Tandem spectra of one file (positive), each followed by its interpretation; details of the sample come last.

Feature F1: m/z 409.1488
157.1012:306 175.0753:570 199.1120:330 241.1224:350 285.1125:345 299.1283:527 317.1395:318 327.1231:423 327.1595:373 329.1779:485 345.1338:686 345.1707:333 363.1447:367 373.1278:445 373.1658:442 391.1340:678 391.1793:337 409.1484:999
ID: Likely formula C20H24O9 ([M+H]+, ion C20H25O9+). (p = 0.94). RT = 4.8 min.
Peak assignments: 157.1012 C12H13+; 175.0753 C11H11O2+; 199.1120 C14H15O+; 241.1224 C16H17O2+; 285.1125 C17H17O4+; 299.1283 C18H19O4+; 317.1395 C18H21O5+; 327.1231 C19H19O5+; 345.1338 C19H21O6+; 363.1447 C19H23O7+; 409.1484 C20H25O9+ (precursor)

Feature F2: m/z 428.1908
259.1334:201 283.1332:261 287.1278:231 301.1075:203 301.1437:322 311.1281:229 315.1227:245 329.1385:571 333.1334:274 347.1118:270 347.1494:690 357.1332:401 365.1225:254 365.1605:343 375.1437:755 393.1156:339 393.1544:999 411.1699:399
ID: Likely formula C20H26O9 ([M+NH4]+, ion C20H30NO9+). (p = 0.98). RT = 4.8 min.
Peak assignments: 259.1334 C16H19O3+; 283.1332 C18H19O3+; 287.1278 C17H19O4+; 301.1075 C17H17O5+; 301.1437 C18H21O4+; 311.1281 C19H19O4+; 315.1227 C18H19O5+; 329.1385 C19H21O5+; 333.1334 C18H21O6+; 347.1494 C19H23O6+; 357.1332 C20H21O6+; 365.1605 C19H25O7+; 375.1437 C20H23O7+; 393.1544 C20H25O8+

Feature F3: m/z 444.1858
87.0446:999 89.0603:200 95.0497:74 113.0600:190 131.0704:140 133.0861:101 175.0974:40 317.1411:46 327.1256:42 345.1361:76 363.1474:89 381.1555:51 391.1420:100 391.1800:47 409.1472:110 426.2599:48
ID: Likely formula C20H26O10 ([M+NH4]+, ion C20H30NO10+). (p = 0.95). RT = 4.8 min.
Peak assignments: 87.0446 C4H7O2+; 89.0603 C4H9O2+; 95.0497 C6H7O+; 113.0600 C6H9O2+; 131.0704 C6H11O3+; 175.0974 C8H15O4+; 381.1555 C19H25O8+

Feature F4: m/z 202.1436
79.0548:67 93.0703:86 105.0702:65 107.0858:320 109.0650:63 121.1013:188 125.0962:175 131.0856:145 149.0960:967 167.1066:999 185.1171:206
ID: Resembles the [M+NH4]+ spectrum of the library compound (CC(C)(O)C1CC=C(CCO)C(O)C1, m/z 218.1751); the precursor differs by -CH4. That gives C10H16O3 ([M+NH4]+). The formula is firmer than the structure. RT = 4.8 min.
Peak assignments: 79.0548 C6H7+; 93.0703 C7H9+; 105.0702 C8H9+; 107.0858 C8H11+; 109.0650 C7H9O+; 125.0962 C8H13O+; 131.0856 C10H11+; 149.0960 C10H13O+; 167.1066 C10H15O2+

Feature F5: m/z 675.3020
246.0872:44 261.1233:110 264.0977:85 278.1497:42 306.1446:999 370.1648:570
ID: No annotation. RT = 4.9 min

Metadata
Source given for the study: environmental samples
Instrument: Q Exactive
Treatment: xenobiotic mix spike
Material: seawater extracted on PPL resin
Dose: 100 ng
Storage ph: 2
Time: 20 h
Setting: coastal seawater pier
Data set: Ocean Xenobiotoc PPL Extraction Efficiency Experiment
